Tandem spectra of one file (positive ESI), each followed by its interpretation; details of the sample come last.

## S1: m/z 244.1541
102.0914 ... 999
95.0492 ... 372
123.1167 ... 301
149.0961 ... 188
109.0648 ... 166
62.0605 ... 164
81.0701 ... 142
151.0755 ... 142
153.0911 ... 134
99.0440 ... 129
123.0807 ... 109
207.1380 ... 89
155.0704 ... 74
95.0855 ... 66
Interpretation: Ion formula C12H22NO4+; adduct and structure open. Confidence 1.00. Eluted at 1.4 min.
Annotated peaks: 81.0701 C6H9+ (loss of C6H13NO4) | 95.0492 C6H7O+ (loss of C6H15NO3) | 95.0855 C7H11+ (loss of C5H11NO4) | 99.0440 C5H7O2+ (loss of C7H15NO2) | 109.0648 C7H9O+ (loss of C5H13NO3) | 123.0807 C8H11O+ (loss of C4H11NO3) | 123.1167 C9H15+ (loss of C3H7NO4) | 149.0961 C10H13O+ (loss of C2H9NO3) | 151.0755 C9H11O2+ (loss of C3H11NO2) | 153.0911 C9H13O2+ (loss of C3H9NO2) | 155.0704 C8H11O3+ (loss of C4H11NO)

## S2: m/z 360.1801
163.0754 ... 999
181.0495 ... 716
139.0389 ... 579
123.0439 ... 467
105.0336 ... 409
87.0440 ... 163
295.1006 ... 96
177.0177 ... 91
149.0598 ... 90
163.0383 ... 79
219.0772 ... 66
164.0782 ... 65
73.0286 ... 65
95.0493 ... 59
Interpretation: Ion formula C20H26NO5+; adduct and structure open. Confidence 0.96. Eluted at 1.5 min.
Ranked candidates for C20H22O5 [M+NH4]+: Di(propylene glycol) dibenzoate, CC(COCC(C)OC(=O)c1ccccc1)OC(=O)c1ccccc1 0.09 | 2-(2-benzoyloxypropoxy)propyl benzoate, CC(COC(=O)c1ccccc1)OCC(C)OC(=O)c1ccccc1 0.04 | 3-(3-benzoyloxypropoxy)propyl benzoate, O=C(OCCCOCCCOC(=O)c1ccccc1)c1ccccc1 0.04 | other 0.83
Annotated peaks: 73.0286 C3H5O2+ | 87.0440 C4H7O2+ | 95.0493 C6H7O+ | 105.0336 C7H5O+ | 123.0439 C7H7O2+ | 139.0389 C7H7O3+ | 149.0598 C9H9O2+ | 163.0383 C9H7O3+ (loss of C11H19NO2) | 163.0754 C10H11O2+ (loss of C10H15NO3) | 177.0177 C9H5O4+ (loss of C11H21NO) | 181.0495 C9H9O4+ (loss of C11H17NO)

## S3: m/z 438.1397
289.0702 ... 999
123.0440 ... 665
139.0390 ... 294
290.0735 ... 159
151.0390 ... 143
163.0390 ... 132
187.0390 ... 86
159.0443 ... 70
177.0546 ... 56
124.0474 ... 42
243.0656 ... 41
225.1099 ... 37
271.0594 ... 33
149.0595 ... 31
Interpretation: Ion C20H24NO10+, likely [M+NH4]+ of C20H20O10; structure open. Class: Flavonoids. Confidence 0.99. Eluted at 1.5 min.
Annotated peaks: 123.0440 C7H7O2+ | 139.0390 C7H7O3+ | 151.0390 C8H7O3+ | 159.0443 C10H7O2+ | 163.0390 C9H7O3+ | 177.0546 C10H9O3+ | 187.0390 C11H7O3+ | 243.0656 C14H11O4+ (loss of C6H13NO6) | 289.0702 C15H13O6+ (loss of C5H11NO4)

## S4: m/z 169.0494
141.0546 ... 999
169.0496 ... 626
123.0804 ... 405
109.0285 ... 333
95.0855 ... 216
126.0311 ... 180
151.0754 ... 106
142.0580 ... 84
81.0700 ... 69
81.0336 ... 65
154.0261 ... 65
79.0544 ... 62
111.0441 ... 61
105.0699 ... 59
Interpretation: Ion C8H9O4+, likely [M+H]+ of C8H8O4; structure open. Confidence 0.97. Eluted at 1.5 min.
Ranked candidates for C8H8O4 [M+H]+: 2,6-Dimethoxyquinone, COC1=CC(=O)C=C(OC)C1=O 0.18 | 2,5-Dimethoxy-1,4-benzoquinone, COC1=CC(=O)C(OC)=CC1=O 0.14 | 4,5-dimethoxycyclohexa-3,5-diene-1,2-dione, COC1=CC(=O)C(=O)C=C1OC 0.05 | 3,5-dimethoxycyclohexa-3,5-diene-1,2-dione, COC1=CC(=O)C(=O)C(OC)=C1 0.04 | other 0.59
Annotated peaks: 79.0544 C6H7+ (loss of C2H2O4) | 81.0336 C5H5O+ (loss of C3H4O3) | 81.0700 C6H9+ (loss of C2O4) | 109.0285 C6H5O2+ (loss of C2H4O2) | 111.0441 C6H7O2+ (loss of C2H2O2) | 126.0311 C6H6O3+• | 141.0546 C7H9O3+ (loss of CO) | 169.0496 precursor

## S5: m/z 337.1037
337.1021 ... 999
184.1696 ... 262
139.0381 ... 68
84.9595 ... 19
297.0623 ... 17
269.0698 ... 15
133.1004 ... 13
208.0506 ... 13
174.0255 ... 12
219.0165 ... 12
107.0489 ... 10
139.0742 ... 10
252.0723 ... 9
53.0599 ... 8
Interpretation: No annotation. Eluted at 1.4 min.

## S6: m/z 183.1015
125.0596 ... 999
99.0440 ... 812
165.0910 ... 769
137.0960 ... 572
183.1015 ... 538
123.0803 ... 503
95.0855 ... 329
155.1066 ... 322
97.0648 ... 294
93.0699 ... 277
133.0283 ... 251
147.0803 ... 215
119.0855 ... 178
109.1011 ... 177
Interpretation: Ion formula C10H15O3+; adduct and structure open. Confidence 1.00. Eluted at 1.5 min.
Annotated peaks: 93.0699 C7H9+ (loss of C3H6O3) | 95.0855 C7H11+ (loss of C3H4O3) | 97.0648 C6H9O+ (loss of C4H6O2) | 99.0440 C5H7O2+ (loss of C5H8O) | 109.1011 C8H13+ (loss of C2H2O3) | 119.0855 C9H11+ (loss of CH2O2 + H2O) | 123.0803 C8H11O+ (loss of C2H4O2) | 125.0596 C7H9O2+ (loss of C3H6O) | 137.0960 C9H13O+ (loss of CH2O2) | 147.0803 C10H11O+ (loss of 2 H2O) | 155.1066 C9H15O2+ (loss of CO) | 165.0910 C10H13O2+ (loss of H2O) | 183.1015 precursor

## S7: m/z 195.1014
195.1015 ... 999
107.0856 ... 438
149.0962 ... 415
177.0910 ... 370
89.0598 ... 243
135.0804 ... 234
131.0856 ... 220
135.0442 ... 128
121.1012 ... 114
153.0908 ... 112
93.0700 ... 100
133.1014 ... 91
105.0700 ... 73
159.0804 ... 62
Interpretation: Ion formula C11H15O3+; adduct and structure open. Confidence 1.00. Eluted at 1.4 min.
Annotated peaks: 93.0700 C7H9+ (loss of C4H6O3) | 105.0700 C8H9+ (loss of C3H6O3) | 107.0856 C8H11+ (loss of C3H4O3) | 121.1012 C9H13+ (loss of C2H2O3) | 131.0856 C10H11+ (loss of CH2O2 + H2O) | 133.1014 C10H13+ (loss of CH2O3) | 135.0442 C8H7O2+ (loss of C3H8O) | 135.0804 C9H11O+ (loss of C2H4O2) | 149.0962 C10H13O+ (loss of CH2O2) | 153.0908 C9H13O2+ (loss of C2H2O) | 159.0804 C11H11O+ (loss of 2 H2O) | 177.0910 C11H13O2+ (loss of H2O) | 195.1015 precursor

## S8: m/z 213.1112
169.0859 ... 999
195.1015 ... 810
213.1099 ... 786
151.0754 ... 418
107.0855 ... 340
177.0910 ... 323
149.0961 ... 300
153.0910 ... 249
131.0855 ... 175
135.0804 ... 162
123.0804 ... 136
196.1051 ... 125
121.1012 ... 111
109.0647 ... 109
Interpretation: Not annotated. Eluted at 1.4 min.

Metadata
Organism or sample type: Homo sapiens
Acquired on: Q Exactive
Run details: time: day 5; method: C18 reverse phase, positive ESI, Q Exactive; extract: ethanol-water (9:1); material: arm skin swab
